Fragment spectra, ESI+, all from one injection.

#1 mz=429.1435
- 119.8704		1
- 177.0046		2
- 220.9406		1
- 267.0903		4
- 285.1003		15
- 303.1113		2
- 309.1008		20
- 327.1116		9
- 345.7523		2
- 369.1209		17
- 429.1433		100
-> Unassigned. It comes off at 3.9 min.

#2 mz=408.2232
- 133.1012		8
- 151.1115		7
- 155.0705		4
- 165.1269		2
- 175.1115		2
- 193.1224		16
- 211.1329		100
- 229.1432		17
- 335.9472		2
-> Likely formula C18H30O9 ([M+NH4]+, ion C18H34NO9+). Class: Fatty Acyls. It comes off at 3.9 min.
Structure candidates for C18H30O9 [M+NH4]+, most likely first: 11-hydroxy-9,10-dihydrojasmonic acid 11-glucoside, CC(CCCC1C(=O)CCC1CC(=O)O)OC1OC(CO)C(O)C(O)C1O: 10% | none of these: 90%
Fragment ions: m/z 133.1012 C10H13+ | m/z 151.1115 C10H15O+ | m/z 155.0705 C8H11O3+ | m/z 193.1224 C12H17O2+ | m/z 211.1329 C12H19O3+ | m/z 229.1432 C12H21O4+

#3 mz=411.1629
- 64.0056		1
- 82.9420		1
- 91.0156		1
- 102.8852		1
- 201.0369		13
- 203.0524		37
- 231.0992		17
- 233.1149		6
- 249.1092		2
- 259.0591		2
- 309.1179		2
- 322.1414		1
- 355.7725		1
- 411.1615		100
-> Likely formula C18H28O9 ([M+Na]+, ion C18H28NaO9+). It comes off at 3.9 min.
Fragment ions: m/z 201.0369 C6H10NaO6+ | m/z 203.0524 C6H12NaO6+ | m/z 231.0992 C12H16NaO3+ | m/z 233.1149 C12H18NaO3+ | m/z 309.1179 C12H21O9+ | m/z 411.1615 precursor

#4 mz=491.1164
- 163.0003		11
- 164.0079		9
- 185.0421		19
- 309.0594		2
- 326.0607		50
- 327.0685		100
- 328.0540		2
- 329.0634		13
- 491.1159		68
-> Likely formula C21H24O12 ([M+Na]+, ion C21H24NaO12+). It comes off at 3.9 min.
Fragment ions: m/z 163.0003 C6H4NaO4+ | m/z 185.0421 C6H10NaO5+ | m/z 326.0607 C12H15NaO9+• | m/z 327.0685 C12H16NaO9+ | m/z 329.0634 C15H14NaO7+ | m/z 491.1159 precursor

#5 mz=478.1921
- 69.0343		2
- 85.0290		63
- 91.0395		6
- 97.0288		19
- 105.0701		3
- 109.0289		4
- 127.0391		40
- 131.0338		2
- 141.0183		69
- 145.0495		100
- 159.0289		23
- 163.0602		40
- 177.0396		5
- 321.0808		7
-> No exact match. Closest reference: Phenylethyl primeveroside, OC1COC(OCC2OC(OCCc3ccccc3)C(O)C(O)C2O)C(O)C1O ([M+NH4]+ 434.2021), shifted by +43.9898 (+CO2). 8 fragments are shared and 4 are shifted. That gives C20H28O12 ([M+NH4]+). The link is tentative. It comes off at 3.9 min.
Fragment ions: m/z 85.0290 C4H5O2+ | m/z 97.0288 C5H5O2+ | m/z 105.0701 C8H9+ | m/z 109.0289 C6H5O2+ | m/z 127.0391 C6H7O3+ | m/z 131.0338 C5H7O4+ | m/z 141.0183 C6H5O4+ | m/z 145.0495 C6H9O4+ | m/z 159.0289 C6H7O5+ | m/z 163.0602 C6H11O5+ | m/z 177.0396 C6H9O6+

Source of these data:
Organism: Echeveria pulvinata var. leucotricha
Instrument: Orbitrap Fusion
Setting: botanical garden, adult live plants
Material: leaf
Study: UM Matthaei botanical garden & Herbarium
Keywords: Plant peptides
Repository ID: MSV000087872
